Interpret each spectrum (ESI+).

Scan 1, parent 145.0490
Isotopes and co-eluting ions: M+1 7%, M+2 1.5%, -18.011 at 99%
55.018=21 [C3H3O+ loss of C3H6O3] 62.929=51 69.034=69 [C4H5O+ loss of C2H4O3] 71.049=39 [C4H7O+ loss of C2H2O3] 81.034=23 [C5H5O+ loss of CH2O2 + H2O] 83.013=21 [C4H3O2+ loss of C2H6O2] 85.028=58 [C4H5O2+ loss of C2H4O2] 97.029=20 [C5H5O2+ loss of CH4O2] 99.044=100 [C5H7O2+ loss of CH2O2] 116.966=24
121.966=45 127.039=31 [C6H7O3+ loss of H2O] 130.982=64 145.050=28 [C6H9O4+ (precursor)]
What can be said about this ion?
The ion is C6H9O4+. tR 1 s. CE 60.

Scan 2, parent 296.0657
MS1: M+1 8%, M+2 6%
56.050=2 60.081=7 [C3H10N+ protonated trimethylamine] 71.073=10 86.096=37 [C5H12N+] 104.107=100 [C5H14NO+ choline] 236.993=24 [C5H11KO6P+ (*CCOP(=O)([O-])OCC(O)CO)] 278.123=2 296.066=11 [C8H20KNO6P+ (precursor)]
Which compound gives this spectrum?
Best structure, with high confidence: Glycero-3-phosphocholine, C[N+](C)(C)CCOP(=O)([O-])OCC(O)CO (C8H20NO6P, [M+K]+). Class: Glycerophospholipids. tR 28 s. CE 60.
Structure candidates for C8H20NO6P [M+K]+, most likely first: Glycero-3-phosphocholine, C[N+](C)(C)CCOP(=O)([O-])OCC(O)CO 94%; not listed 6%

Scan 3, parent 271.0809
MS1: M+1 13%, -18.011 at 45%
67.054=19 [C5H7+] 69.034=69 [C4H5O+] 79.054=31 [C6H7+] 81.034=83 [C5H5O+] 83.049=19 [C5H7O+] 85.028=37 [C4H5O2+] 91.054=19 [C7H7+] 95.049=36 [C6H7O+] 97.028=100 [C5H5O2+] 99.044=43 [C5H7O2+]
109.028=68 [C6H5O2+] 123.044=19 [C7H7O2+] 127.039=41 [C6H7O3+] 241.071=51 [C11H13O6+ loss of CH2O]
Annotation?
The ion is C12H15O7+. tR 32 s. CE 60.

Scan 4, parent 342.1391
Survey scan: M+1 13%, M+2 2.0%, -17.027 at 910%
55.018=11 [C3H3O+] 57.034=12 [C3H5O+] 61.029=6 [C2H5O2+] 69.034=53 [C4H5O+] 73.028=9 [C3H5O2+] 81.034=8 [C5H5O+] 85.028=100 [C4H5O2+] 97.028=27 [C5H5O2+] 99.044=9 [C5H7O2+] 101.023=9 [C4H5O3+]
109.028=4 [C6H5O2+] 127.039=55 [C6H7O3+] 145.050=44 [C6H9O4+] 163.060=6 [C6H11O5+]
Identity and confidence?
C12H24NO10+; most likely C12H20O10 as [M+NH4]+. No structure assigned. tR 32 s. CE 60.
Structure candidates for C12H20O10 [M+NH4]+, most likely first: bis-fructose 2',1:2,1'-dianhydride, OCC1OC2(COC3(CO2)OC(CO)C(O)C3O)C(O)C1O 11%; OCC1OC(O)C(O)C(O)C1OC1OC2COC(C2O)C1O 10%; OCC1OC2OCC3(OCC(O)C(O)C3O)OC2C(O)C1O 10%; OCC1OC2OC3C(OC(CO)C(O)C3O)OC2C(O)C1O 10%; OCC1OC2OCC3(OC(CO)C(O)C3O)OC2C(O)C1O 9%; not listed 50%

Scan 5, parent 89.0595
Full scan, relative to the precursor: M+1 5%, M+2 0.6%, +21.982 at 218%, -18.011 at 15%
53.002=8 53.039=20 [C4H5+ loss of 2 H2O] 57.034=12 [C3H5O+ loss of CH4O] 59.049=13 [C3H7O+ loss of CH2O] 61.028=7 [C2H5O2+ loss of C2H4] 61.040=7 66.979=2 71.013=65 71.049=100 [C4H7O+ loss of H2O] 72.044=3
89.060=60 [C4H9O2+ (precursor)]
Identity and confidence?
C4H9O2+; most likely C4H8O2 as [M+H]+. No structure assigned. tR 33 s. CE 60.
Structure candidates for C4H8O2 [M+H]+, most likely first: isobutanoate, CC(C)C(=O)O 35%; 2-hydroxy-2-methylpropanal, CC(C)(O)C=O 6%; 1-Hydroxybutan-2-one, CCC(=O)CO 5%; but-2-ene-1,4-diol, OCC=CCO 4%; 1,4-Dioxane, C1COCCO1 3%; not listed 47%

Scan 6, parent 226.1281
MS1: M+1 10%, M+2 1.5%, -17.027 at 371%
55.054=8 [C4H7+] 57.034=14 [C3H5O+] 61.029=12 [C2H5O2+] 69.034=100 [C4H5O+] 71.013=8 [C3H3O2+] 81.033=10 [C5H5O+] 83.049=36 [C5H7O+] 85.028=41 [C4H5O2+] 87.044=11 [C4H7O2+] 103.039=11 [C4H7O3+]
111.044=26 [C6H7O2+] 129.055=49 [C6H9O3+ loss of C2H11NO3] 147.065=25 [C6H11O4+ loss of C2H9NO2] 165.076=31 [C6H13O5+ loss of C2H7NO]
What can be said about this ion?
The ion is C8H20NO6+. tR 35 s. CE 60.

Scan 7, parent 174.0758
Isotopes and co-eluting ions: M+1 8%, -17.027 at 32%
55.054=19 [C4H7+] 56.050=4 [C3H6N+] 68.049=6 [C4H6N+] 70.065=7 [C4H8N+] 71.073=4 82.065=92 [C5H8N+ loss of C2H4O4] 84.044=8 [C4H6NO+ loss of C3H6O3] 86.060=5 [C4H8NO+ loss of C3H4O3] 110.096=8 114.055=27 [C5H8NO2+ loss of C2H4O2]
128.071=100 [C6H10NO2+ loss of CH2O2] 128.107=29 156.066=9 [C7H10NO3+ loss of H2O] 174.076=27 [C7H12NO4+ (precursor)]
Annotation?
C7H12NO4+; most likely C7H11NO4 as [M+H]+. No structure assigned. tR 35 s. CE 60.

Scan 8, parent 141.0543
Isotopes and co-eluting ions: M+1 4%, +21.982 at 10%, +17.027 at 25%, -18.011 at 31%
53.039=26 [C4H5+ loss of C3H4O3] 55.018=10 [C3H3O+ loss of C4H6O2] 67.054=32 [C5H7+ loss of C2H2O3] 71.049=16 [C4H7O+ loss of C3H2O2] 81.034=100 [C5H5O+ loss of C2H4O2] 95.013=14 [C5H3O2+ loss of C2H6O] 95.049=33 [C6H7O+ loss of CH2O2] 95.086=9 109.028=59 [C6H5O2+ loss of CH4O] 113.023=20 [C5H5O3+ loss of C2H4]
113.060=19 [C6H9O2+ loss of CO] 123.008=14 123.044=16 [C7H7O2+ loss of H2O] 141.055=23 [C7H9O3+ (precursor)]
Annotation?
The ion is C7H9O3+. tR 36 s. CE 60.

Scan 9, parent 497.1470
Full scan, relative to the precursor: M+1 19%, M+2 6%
203.053=4 [C6H12NaO6+] 317.085=8 [C11H18NaO9+] 335.095=100 [C11H20NaO10+] 497.148=34 [C17H30NaO15+ (precursor)]
What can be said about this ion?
C17H30NaO15+; most likely C17H30O15 as [M+Na]+. No structure assigned. Class: Organooxygen compounds. tR 36 s. CE 60.

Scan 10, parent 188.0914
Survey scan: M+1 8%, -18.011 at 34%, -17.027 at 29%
55.054=7 [C4H7+] 56.050=8 [C3H6N+] 70.065=46 [C4H8N+] 83.049=6 [C5H7O+] 84.081=12 [C5H10N+] 96.081=19 [C6H10N+ loss of C2H4O4] 100.076=6 [C5H10NO+ loss of C3H4O3] 114.055=7 [C5H8NO2+ loss of C3H6O2] 114.091=27 [C6H12NO+ loss of C2H2O3] 116.071=7 [C5H10NO2+ loss of C3H4O2]
142.086=100 [C7H12NO2+ loss of CH2O2] 142.123=9 146.081=9 [C6H12NO3+ loss of C2H2O] 188.092=24 [C8H14NO4+ (precursor)]
What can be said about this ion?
C8H14NO4+; most likely C8H13NO4 as [M+H]+. No structure assigned. Class: Carboxylic acids and derivatives. tR 36 s. CE 60.

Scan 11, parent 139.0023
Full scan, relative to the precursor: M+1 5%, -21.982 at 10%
55.018=9 [C3H3O+ loss of C3O3] 65.039=20 67.054=3 68.997=100 [C3HO2+ loss of C3H2O2] 79.054=3 83.049=7 93.034=4 93.045=10 95.049=6 97.028=6
111.008=23 [C5H3O3+ loss of CO] 111.044=20 121.029=6 121.040=16
Which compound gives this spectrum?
The ion is C6H3O4+. tR 37 s. CE 60.
Structure candidates for C6H4O5 [M+H-H2O]+, most likely first: 4-hydroxy-6-oxopyran-3-carboxylic acid, O=C(O)c1coc(=O)cc1O 7%; 2-hydroxy-6-oxopyran-4-carboxylic acid, O=C(O)c1cc(O)oc(=O)c1 7%; 4-hydroxy-6-oxopyran-2-carboxylic acid, O=C(O)c1cc(O)cc(=O)o1 7%; not listed 79%

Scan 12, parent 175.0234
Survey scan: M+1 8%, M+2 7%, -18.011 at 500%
57.034=9 [C3H5O+] 68.997=100 [C3HO2+] 69.034=47 [C4H5O+] 83.013=13 [C4H3O2+ loss of C2H4O4] 83.049=16 85.028=16 [C4H5O2+ loss of C2H2O4] 87.008=10 [C3H3O3+ loss of C3H4O3] 97.029=13 [C5H5O2+ loss of CH2O4] 101.023=10 [C4H5O3+ loss of C2H2O3] 111.008=25 [C5H3O3+ loss of CH2O2 + H2O]
111.044=11 129.018=29 [C5H5O4+ loss of CH2O2] 129.074=11 139.003=22
Annotation?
The ion is C6H7O6+. tR 37 s. CE 60.

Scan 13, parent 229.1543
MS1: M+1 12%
58.065=15 [C3H8N+] 59.073=2 60.081=10 [C3H10N+] 68.050=4 [C4H6N+] 70.065=97 [C4H8N+] 85.028=2 96.081=10 [C6H10N+] 114.055=6 [C5H8NO2+] 114.091=4 [C6H12NO+] 116.966=4
124.076=3 142.086=39 [C7H12NO2+ loss of C4H9NO] 151.039=3 229.155=100 [C11H21N2O3+ (precursor)]
Identity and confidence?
The ion is C11H21N2O3+. Class: Carboxylic acids and derivatives. tR 39 s. CE 60.
Structure candidates for C11H20N2O3 [M]+, most likely first: Tmap, CC(C(=O)N1CCCC1C(=O)[O-])[N+](C)(C)C 30%; not listed 70%

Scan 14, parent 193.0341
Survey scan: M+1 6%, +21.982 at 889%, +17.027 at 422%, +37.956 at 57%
68.997=100 [C3HO2+] 69.034=12 83.049=12 84.960=8 85.028=6 87.008=12 [C3H3O3+] 95.049=9 97.008=8 111.008=23 [C5H3O3+ loss of CH6O4] 111.044=8
129.018=58 [C5H5O4+ loss of CH2O2 + H2O] 129.055=6 139.003=25 157.013=16
Annotation?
[M+H]+ of C6H8O7. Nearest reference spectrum Citric acid, O=C(O)CC(O)(CC(=O)O)C(=O)O; the fit is partial, so an isomer is as likely. Class: Carboxylic acids and derivatives. tR 39 s. CE 60.

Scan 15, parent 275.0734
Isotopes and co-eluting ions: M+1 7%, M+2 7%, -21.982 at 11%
57.034=2 57.070=2 69.033=7 [C4H5O+] 70.065=2 81.034=2 84.044=2 85.029=7 [C4H5O2+] 97.028=6 [C5H5O2+] 99.044=2 [C5H7O2+] 113.021=39 [C3H6NaO3+]
130.049=2 185.042=33 [C6H10NaO5+ loss of C3H6O3] 203.052=4 [C6H12NaO6+ loss of C3H4O2] 275.074=100 [C9H16NaO8+ (precursor)]
What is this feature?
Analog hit: 3-[4-methoxy-2-[(2S,3R,4S,5S,6R)-3,4,5-trihydroxy-6-(hydroxymethyl)oxan-2-yl]oxyphenyl]prop-2-enoic acid | COc1ccc(C=CC(=O)O)c(OC2OC(CO)C(O)C(O)C2O)c1 | [M+Na]+ | delta -104.0262 | -C7H4O. Likely C9H16O8, observed as [M+Na]+. The scaffold is a hypothesis. tR 41 s. CE 60.

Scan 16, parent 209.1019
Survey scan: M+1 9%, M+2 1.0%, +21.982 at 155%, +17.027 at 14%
55.054=8 [C4H7+] 57.034=13 [C3H5O+] 61.029=10 [C2H5O2+] 69.034=100 [C4H5O+] 73.028=7 [C3H5O2+] 81.034=7 [C5H5O+] 83.049=37 [C5H7O+] 85.028=33 [C4H5O2+] 87.044=8 [C4H7O2+] 103.039=10 [C4H7O3+]
111.044=21 [C6H7O2+ loss of C2H10O4] 129.055=29 [C6H9O3+ loss of C2H8O3] 147.065=11 [C6H11O4+ loss of C2H6O2] 165.076=6 [C6H13O5+ loss of C2H4O]
What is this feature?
C8H17O6+; most likely C8H16O6 as [M+H]+. No structure assigned. tR 41 s. CE 60.
Structure candidates, most likely first: 6-ethenoxyhexane-1,2,3,4,5-pentol, C=COCC(O)C(O)C(O)C(O)CO as [M+H]+ 42%; 6-(1-hydroxyethoxy)hexane-1,2,3,4,5-pentol, CC(O)OCC(O)C(O)C(O)C(O)CO as [M+H-H2O]+ 9%; CC1OCC(O)C(C(O)C(O)CO)O1 as [M+H]+ 8%; not listed 41%

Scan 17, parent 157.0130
55.018=7 [C3H3O+] 68.997=100 [C3HO2+ loss of C3H4O3] 69.033=2 79.054=3 83.049=5 95.049=3 97.029=3 111.008=51 [C5H3O3+ loss of CH2O2] 111.044=5 129.018=5 [C5H5O4+ loss of CO]
139.003=33 139.039=2 157.013=5 [C6H5O5+ (precursor)]
What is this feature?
C6H5O5+; most likely C6H4O5 as [M+H]+. No structure assigned. tR 42 s. CE 60.
Structure candidates for C6H4O5 [M+H]+, most likely first: 4-hydroxy-6-oxopyran-2-carboxylic acid, O=C(O)c1cc(O)cc(=O)o1 9%; 2-hydroxy-6-oxopyran-4-carboxylic acid, O=C(O)c1cc(O)oc(=O)c1 9%; 4-hydroxy-6-oxopyran-3-carboxylic acid, O=C(O)c1coc(=O)cc1O 6%; not listed 76%

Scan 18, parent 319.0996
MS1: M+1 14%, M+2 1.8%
69.034=5 [C4H5O+] 80.945=3 85.028=4 [C4H5O2+] 116.966=8 130.982=17 144.997=3 [CH5O8+] 155.060=2 157.011=3 [C4H6NaO5+] 157.047=51 [C5H10NaO4+] 185.042=17 [C6H10NaO5+]
196.993=7 [C4H5O9+] 203.052=7 [C6H12NaO6+] 257.099=9 [C10H18NaO6+ loss of CH2O3] 319.100=100 [C11H20NaO9+ (precursor)]
Best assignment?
C11H20NaO9+; most likely C11H20O9 as [M+Na]+. No structure assigned. tR 43 s. CE 60.

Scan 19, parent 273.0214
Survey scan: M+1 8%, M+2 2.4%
55.054=3 56.965=3 57.034=4 69.033=8 81.034=4 85.028=5 111.044=7 122.943=4 127.039=6 157.011=18
227.017=6 [C13H7O2S+ loss of CH2O2] 269.772=5 273.022=100 [C14H9O4S+ (precursor)]
Annotation?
Formula only (level 4): ion C14H9O4S+; adduct uncertain. tR 43 s. CE 60.

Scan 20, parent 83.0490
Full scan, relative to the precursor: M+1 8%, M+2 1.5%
53.039=2 [C4H5+ loss of CH2O] 55.018=3 [C3H3O+ loss of C2H4] 55.054=24 [C4H7+ loss of CO] 68.026=1 83.049=100 [C5H7O+ (precursor)]
Annotation?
The ion is C5H7O+. tR 45 s. CE 60.

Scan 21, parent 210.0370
57.034=17 [C3H5O+] 61.028=16 [C2H5O2+] 68.997=40 [C3HO2+] 69.034=100 [C4H5O+] 70.037=86 83.049=25 [C5H7O+] 84.053=43 85.028=38 [C4H5O2+] 86.032=28 112.048=23
129.018=48 [C5H5O4+ loss of C2H4NNaO] 129.055=18 [C6H9O3+ loss of CNNaO2] 130.058=38 157.013=24 [C6H5O5+ loss of CH4NNa]
Best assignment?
The ion is C7H9NNaO5+. Class: Carboxylic acids and derivatives. Another ion of the same compound would help confirm this. tR 46 s. CE 60.

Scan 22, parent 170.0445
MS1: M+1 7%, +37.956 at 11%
54.034=4 [C3H4N+] 56.050=13 [C3H6N+] 66.034=35 [C4H4N+] 68.049=4 68.997=3 84.044=3 87.008=9 [C3H3O3+ loss of C4H5NO] 93.057=6 107.960=11 114.055=100 [C5H8NO2+ loss of C2O2]
134.060=5 142.050=89 [C6H8NO3+ loss of CO] 152.071=4 170.044=6 [C7H8NO4+ (precursor)]
What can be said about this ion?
The ion is C7H8NO4+. tR 50 s. CE 60.
Structure candidates, most likely first: Macpca, O=C(O)CC(=O)NC1(C(=O)O)CC1 as [M+H-H2O]+ 22%; CC(O)C(NC(=O)CC(=O)O)C(=O)O as [M+H-2H2O]+ (in silico) 4%; not listed 74%

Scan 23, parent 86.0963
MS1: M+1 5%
53.002=4 55.018=3 56.021=8 56.050=19 [C3H6N+ loss of C2H6] 57.034=4 57.057=41 58.037=15 58.065=10 [C3H8N+ loss of C2H4] 67.054=3 69.034=5
69.070=95 [C5H9+ loss of NH3] 86.096=100 [C5H12N+ (precursor)]
Identity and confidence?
The ion is C5H12N+. Possibly formed in the source. tR 56 s. CE 60.

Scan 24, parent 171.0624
55.018=11 [C3H3O+] 55.054=14 [C4H7+] 69.034=35 [C4H5O+] 71.049=6 [C4H7O+] 81.034=23 [C5H5O+ loss of CH7NaO3] 83.049=24 [C5H7O+ loss of CH5NaO3] 85.029=13 [C4H5O2+ loss of C2H7NaO2] 97.065=6 [C6H9O+ loss of H3NaO3] 109.029=12 111.044=23 [C6H7O2+ loss of H5NaO2]
125.060=8 128.987=8 143.002=8 171.063=100 [C6H12NaO4+ (precursor)]
Identity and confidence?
C6H12NaO4+; most likely C6H12O4 as [M+Na]+. No structure assigned. Another ion of the same compound would help confirm this. tR 56 s. CE 60.

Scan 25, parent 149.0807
56.965=19 61.029=59 [C2H5O2+ loss of C4H8O2] 67.054=19 [C5H7+ loss of CH6O4] 69.033=21 [C4H5O+ loss of C2H8O3] 71.013=66 [C3H3O2+ loss of C3H10O2] 71.049=20 [C4H7O+ loss of C2H6O3] 84.960=75 85.029=21 [C4H5O2+ loss of C2H8O2] 85.065=100 [C5H9O+ loss of CH2O2 + H2O] 97.008=51
103.039=36 [C4H7O3+ loss of C2H6O] 111.023=20 113.023=21 113.060=42 [C6H9O2+ loss of 2 H2O]
What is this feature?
C6H13O4+; most likely C6H12O4 as [M+H]+. No structure assigned. tR 57 s. CE 60.
Structure candidates for C6H12O4 [M+H]+, most likely first: 3,5-dihydroxyhexanoic acid, CC(O)CC(O)CC(=O)O 32%; beta-Olivopyranose, CC1OC(O)CC(O)C1O 4%; 1,2,5-trihydroxyhexan-3-one, CC(O)CC(=O)C(O)CO 4%; not listed 60%

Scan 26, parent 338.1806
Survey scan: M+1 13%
55.935=7 69.034=18 [C4H5O+] 69.070=50 [C5H9+] 71.049=10 [C4H7O+] 81.034=8 [C5H5O+] 86.097=100 [C5H12N+] 113.060=17 [C6H9O2+] 129.054=10 [C6H9O3+] 131.070=79 [C6H11O3+] 132.102=47 [C6H14NO2+]
188.986=11 223.075=8 281.032=12 317.941=7
Identity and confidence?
Best ion formula, uncertain: C14H28NO8+. tR 61 s. CE 60.

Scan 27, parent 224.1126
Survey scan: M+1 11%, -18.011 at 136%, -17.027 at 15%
55.018=13 [C3H3O+] 57.034=60 [C3H5O+] 69.034=100 [C4H5O+] 81.034=46 [C5H5O+] 83.049=24 [C5H7O+] 85.028=56 [C4H5O2+] 97.028=58 [C5H5O2+] 99.044=27 [C5H7O2+] 109.029=14 [C6H5O2+] 111.044=16 [C6H7O2+]
127.039=53 [C6H7O3+ loss of C2H11NO3] 129.055=25 [C6H9O3+ loss of C2H9NO3] 145.049=43 [C6H9O4+ loss of C2H9NO2] 189.076=72 [C8H13O5+ loss of H2O + NH3]
Which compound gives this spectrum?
The ion is C8H18NO6+. tR 62 s. CE 60.

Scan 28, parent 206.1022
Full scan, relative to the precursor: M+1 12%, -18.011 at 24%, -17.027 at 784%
57.034=57 [C3H5O+] 69.034=100 [C4H5O+] 81.034=95 [C5H5O+] 83.049=53 [C5H7O+] 85.028=60 [C4H5O2+] 97.028=30 [C5H5O2+] 99.044=27 [C5H7O2+] 111.044=35 [C6H7O2+ loss of C2H9NO3] 127.039=34 [C6H7O3+ loss of C2H9NO2] 129.055=48 [C6H9O3+ loss of C2H7NO2]
160.039=37 171.065=19 [C8H11O4+ loss of H2O + NH3] 188.034=92 189.076=37 [C8H13O5+ loss of NH3]
Best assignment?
C8H16NO5+; most likely C8H12O5 as [M+NH4]+. No structure assigned. tR 63 s. CE 60.
Structure candidates for C8H12O5 [M+NH4]+, most likely first: Isosorbide-2-acetate, CC(=O)OC1COC2C(O)COC12 14%; OC1COC2C1OCC21OCCO1 4%; not listed 82%

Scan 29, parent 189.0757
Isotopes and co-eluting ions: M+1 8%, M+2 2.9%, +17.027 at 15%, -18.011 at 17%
53.039=7 [C4H5+] 55.054=21 [C4H7+] 57.034=13 [C3H5O+] 61.028=5 [C2H5O2+] 65.039=5 [C5H5+] 69.034=100 [C4H5O+] 71.049=6 [C4H7O+] 81.034=98 [C5H5O+] 83.049=75 [C5H7O+] 85.028=25 [C4H5O2+]
99.044=10 [C5H7O2+ loss of C3H6O3] 111.044=29 [C6H7O2+ loss of C2H6O3] 129.055=29 [C6H9O3+ loss of C2H4O2] 189.076=12 [C8H13O5+ (precursor)]
What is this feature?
The ion is C8H13O5+. tR 63 s. CE 60.

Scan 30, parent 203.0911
55.054=62 [C4H7+] 69.034=82 [C4H5O+] 71.049=20 [C4H7O+] 73.065=56 [C4H9O+] 81.034=100 [C5H5O+] 83.049=69 [C5H7O+] 85.029=19 [C4H5O2+] 95.049=21 [C6H7O+] 111.044=41 [C6H7O2+ loss of C3H8O3] 125.059=12 [C7H9O2+ loss of C2H6O3]
140.990=39 143.071=12 [C7H11O3+ loss of C2H4O2] 156.985=32 159.000=19
Which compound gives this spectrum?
The ion is C9H15O5+. tR 63 s. CE 60.
Structure candidates for C9H14O5 [M+H]+, most likely first: COC1COC2C(OC(C)=O)COC12 41%; COC1OC(C)C2OC2C1OC(C)=O 6%; not listed 53%

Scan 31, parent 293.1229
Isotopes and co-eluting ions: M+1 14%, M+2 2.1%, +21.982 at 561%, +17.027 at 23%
56.965=7 67.054=8 [C5H7+] 69.033=6 [C4H5O+] 69.070=74 [C5H9+] 71.049=38 [C4H7O+] 73.065=6 [C4H9O+] 85.029=17 [C4H5O2+] 89.060=7 [C4H9O2+] 90.948=4 113.060=44 [C6H9O2+]
131.070=100 [C6H11O3+] 156.985=6 163.006=5 202.990=5
Identity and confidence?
C12H21O8+; most likely C12H20O8 as [M+H]+. No structure assigned. tR 66 s. CE 60.

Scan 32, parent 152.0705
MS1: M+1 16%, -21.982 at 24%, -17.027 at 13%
58.065=12 59.073=7 77.039=3 79.054=39 [C6H7+ loss of C2H3NO2] 95.049=12 [C6H7O+ loss of C2H3NO] 105.045=9 106.065=38 [C7H8N+ loss of CH2O2] 107.960=4 124.076=100 [C7H10NO+ loss of CO] 134.097=4
152.071=41 [C8H10NO2+ (precursor)]
Which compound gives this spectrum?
The ion is C8H10NO2+. tR 68 s. CE 60.

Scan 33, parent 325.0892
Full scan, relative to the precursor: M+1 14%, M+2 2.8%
55.018=16 [C3H3O+] 57.034=22 [C3H5O+] 61.029=7 [C2H5O2+] 69.034=65 [C4H5O+] 73.028=12 [C3H5O2+] 81.034=11 [C5H5O+] 85.028=100 [C4H5O2+] 97.029=40 [C5H5O2+] 99.044=10 [C5H7O2+] 101.024=12 [C4H5O3+]
109.028=6 [C6H5O2+] 127.039=76 [C6H7O3+] 145.050=31 [C6H9O4+] 325.090=96 [C13H18NaO8+ (precursor)]
What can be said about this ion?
C13H18NaO8+; most likely C13H18O8 as [M+Na]+. No structure assigned. Class: Organooxygen compounds. tR 71 s. CE 60.

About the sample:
Source: Cormus domestica
MS platform: Thermo Q Exactive Orbitrap
This injection: time: T2 (ripening stage 2); extract: ethanol:water 4:1; method: positive mode, data-dependent top5 MS2; material: fruit; chromatography: Reversed phase; ACQUITY UPLC BEH C18 (100 x 2.1mm,1.7um)
Dataset: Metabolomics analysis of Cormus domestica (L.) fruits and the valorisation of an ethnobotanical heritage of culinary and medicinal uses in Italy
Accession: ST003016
